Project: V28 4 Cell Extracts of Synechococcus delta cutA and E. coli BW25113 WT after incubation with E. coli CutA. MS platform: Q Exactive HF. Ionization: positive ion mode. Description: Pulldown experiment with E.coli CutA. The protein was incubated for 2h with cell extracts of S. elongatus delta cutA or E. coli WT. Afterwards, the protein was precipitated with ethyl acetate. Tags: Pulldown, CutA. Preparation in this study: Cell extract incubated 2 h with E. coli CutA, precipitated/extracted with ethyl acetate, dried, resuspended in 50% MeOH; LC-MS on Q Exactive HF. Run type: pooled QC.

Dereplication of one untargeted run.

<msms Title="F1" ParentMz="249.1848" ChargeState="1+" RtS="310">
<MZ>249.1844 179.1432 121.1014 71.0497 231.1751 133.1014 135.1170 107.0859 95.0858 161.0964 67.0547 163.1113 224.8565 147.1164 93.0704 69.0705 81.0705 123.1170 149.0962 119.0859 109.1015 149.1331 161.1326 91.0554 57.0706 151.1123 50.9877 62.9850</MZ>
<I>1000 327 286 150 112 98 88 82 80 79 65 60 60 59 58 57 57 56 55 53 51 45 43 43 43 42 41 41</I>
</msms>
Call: Likely formula C16H24O2 ([M+H]+, ion C16H25O2+).
Fragment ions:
  57.0706 C4H9+
  67.0547 C5H7+
  69.0705 C5H9+
  71.0497 C4H7O+
  81.0705 C6H9+
  91.0554 C7H7+
  93.0704 C7H9+
  95.0858 C7H11+
  107.0859 C8H11+
  109.1015 C8H13+
  119.0859 C9H11+
  121.1014 C9H13+
  123.1170 C9H15+
  133.1014 C10H13+
  135.1170 C10H15+
  147.1164 C11H15+
  149.0962 C10H13O+
  149.1331 C11H17+
  151.1123 C10H15O+ loss of C6H10O
  161.0964 C11H13O+ loss of C5H12O
  161.1326 C12H17+ loss of C4H8O2
  163.1113 C11H15O+ loss of C5H10O
  179.1432 C12H19O+ loss of C4H6O
  231.1751 C16H23O+ loss of H2O
  249.1844 precursor

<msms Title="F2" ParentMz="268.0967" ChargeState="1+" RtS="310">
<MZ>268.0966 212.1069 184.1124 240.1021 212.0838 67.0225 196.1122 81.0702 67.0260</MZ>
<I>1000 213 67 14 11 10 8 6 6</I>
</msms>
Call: The ion is C16H14NO3+. Class: Coumarins and derivatives.
Fragment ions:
  184.1124 C13H14N+ loss of C3O3
  212.1069 C14H14NO+ loss of C2O2
  240.1021 C15H14NO2+ loss of CO
  268.0966 precursor

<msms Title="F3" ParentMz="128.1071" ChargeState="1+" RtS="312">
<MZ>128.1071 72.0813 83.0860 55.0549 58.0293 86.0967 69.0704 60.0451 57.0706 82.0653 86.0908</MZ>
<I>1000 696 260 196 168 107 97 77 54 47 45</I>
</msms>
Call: The ion is C7H14NO+.
Fragment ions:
  55.0549 C4H7+ loss of C3H7NO
  57.0706 C4H9+ loss of C3H5NO
  58.0293 C2H4NO+ loss of C5H10
  60.0451 C2H6NO+ loss of C5H8
  69.0704 C5H9+ loss of C2H5NO
  72.0813 C4H10N+ loss of C3H4O
  82.0653 C5H8N+ loss of C2H6O
  83.0860 C6H11+ loss of CH3NO
  86.0967 C5H12N+ loss of C2H2O
  128.1071 precursor

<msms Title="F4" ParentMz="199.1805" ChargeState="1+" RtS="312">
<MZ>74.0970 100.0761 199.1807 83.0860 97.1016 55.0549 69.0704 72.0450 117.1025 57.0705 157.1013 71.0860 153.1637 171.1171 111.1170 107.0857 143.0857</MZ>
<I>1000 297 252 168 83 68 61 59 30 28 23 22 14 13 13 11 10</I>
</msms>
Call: Likely formula C11H22N2O ([M+H]+, ion C11H23N2O+). Class: Organic carbonic acids and derivatives.
Fragment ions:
  55.0549 C4H7+
  69.0704 C5H9+
  72.0450 C3H6NO+
  74.0970 C4H12N+
  83.0860 C6H11+
  97.1016 C7H13+
  100.0761 C5H10NO+ loss of C6H13N
  199.1807 precursor
Ranked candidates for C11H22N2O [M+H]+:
  3-cyclohexyl-1,1-diethylurea, CCN(CC)C(=O)NC1CCCCC1 (20%)
  none of these (80%)

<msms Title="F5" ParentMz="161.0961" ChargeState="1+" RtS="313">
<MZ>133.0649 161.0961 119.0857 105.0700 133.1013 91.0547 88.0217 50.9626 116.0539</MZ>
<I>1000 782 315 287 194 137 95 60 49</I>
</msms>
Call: The ion is C11H13O+.
Fragment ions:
  91.0547 C7H7+ loss of C4H6O
  105.0700 C8H9+ loss of C3H4O
  119.0857 C9H11+ loss of C2H2O
  133.0649 C9H9O+ loss of C2H4
  133.1013 C10H13+ loss of CO
  161.0961 precursor

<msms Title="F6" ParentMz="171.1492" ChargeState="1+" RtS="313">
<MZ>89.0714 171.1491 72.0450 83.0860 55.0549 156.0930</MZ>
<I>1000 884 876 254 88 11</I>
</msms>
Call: Likely formula C9H18N2O ([M+H]+, ion C9H19N2O+).
Fragment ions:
  55.0549 C4H7+
  72.0450 C3H6NO+ loss of C6H13N
  83.0860 C6H11+ loss of C3H8N2O
  89.0714 C3H9N2O+ loss of C6H10
  171.1491 precursor
Ranked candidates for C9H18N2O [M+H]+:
  3-Cyclohexyl-1,1-dimethylurea, CN(C)C(=O)NC1CCCCC1 (28%)
  none of these (72%)

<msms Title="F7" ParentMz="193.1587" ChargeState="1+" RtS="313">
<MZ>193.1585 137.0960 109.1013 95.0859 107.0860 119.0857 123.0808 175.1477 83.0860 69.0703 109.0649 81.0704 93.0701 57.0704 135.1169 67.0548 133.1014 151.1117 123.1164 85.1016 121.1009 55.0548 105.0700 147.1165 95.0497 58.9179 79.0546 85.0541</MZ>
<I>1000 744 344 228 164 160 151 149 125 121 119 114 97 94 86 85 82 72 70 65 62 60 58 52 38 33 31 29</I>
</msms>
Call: Likely formula C13H20O ([M+H]+, ion C13H21O+).
Fragment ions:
  55.0548 C4H7+
  57.0704 C4H9+
  67.0548 C5H7+
  69.0703 C5H9+
  79.0546 C6H7+
  81.0704 C6H9+
  83.0860 C6H11+
  85.1016 C6H13+
  93.0701 C7H9+
  95.0497 C6H7O+ loss of C7H14
  95.0859 C7H11+ loss of C6H10O
  105.0700 C8H9+ loss of C5H12O
  107.0860 C8H11+ loss of C5H10O
  109.0649 C7H9O+ loss of C6H12
  109.1013 C8H13+ loss of C5H8O
  119.0857 C9H11+ loss of C4H10O
  121.1009 C9H13+ loss of C4H8O
  123.0808 C8H11O+ loss of C5H10
  123.1164 C9H15+ loss of C4H6O
  133.1014 C10H13+ loss of C3H8O
  135.1169 C10H15+ loss of C3H6O
  137.0960 C9H13O+ loss of C4H8
  147.1165 C11H15+ loss of C2H6O
  151.1117 C10H15O+ loss of C3H6
  175.1477 C13H19+ loss of H2O
  193.1585 precursor
Ranked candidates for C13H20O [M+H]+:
  beta-ionone, CC(=O)C=CC1=C(C)CCCC1(C)C (29%)
  2-methyl-3-(2,6,6-trimethylcyclohex-2-en-1-yl)prop-2-enal, CC(C=O)=CC1C(C)=CCCC1(C)C (4%)
  3a,6-dimethyl-6a-propan-2-yl-3,4-dihydro-1H-pentalen-2-one, CC1=CCC2(C)CC(=O)CC12C(C)C (4%)
  CC(C)=C1CCC2(C)CC(=O)CC12C (3%)
  none of these (60%)

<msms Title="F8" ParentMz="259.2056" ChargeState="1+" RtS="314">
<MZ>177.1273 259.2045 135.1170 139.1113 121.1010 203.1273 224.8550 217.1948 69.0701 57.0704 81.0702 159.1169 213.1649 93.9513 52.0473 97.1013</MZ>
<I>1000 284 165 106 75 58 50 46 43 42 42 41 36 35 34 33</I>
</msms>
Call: The ion is C18H27O+.
Fragment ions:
  57.0704 C4H9+
  69.0701 C5H9+
  81.0702 C6H9+
  121.1010 C9H13+
  135.1170 C10H15+
  139.1113 C9H15O+
  159.1169 C12H15+
  177.1273 C12H17O+ loss of C6H10
  217.1948 C16H25+ loss of C2H2O
  259.2045 precursor
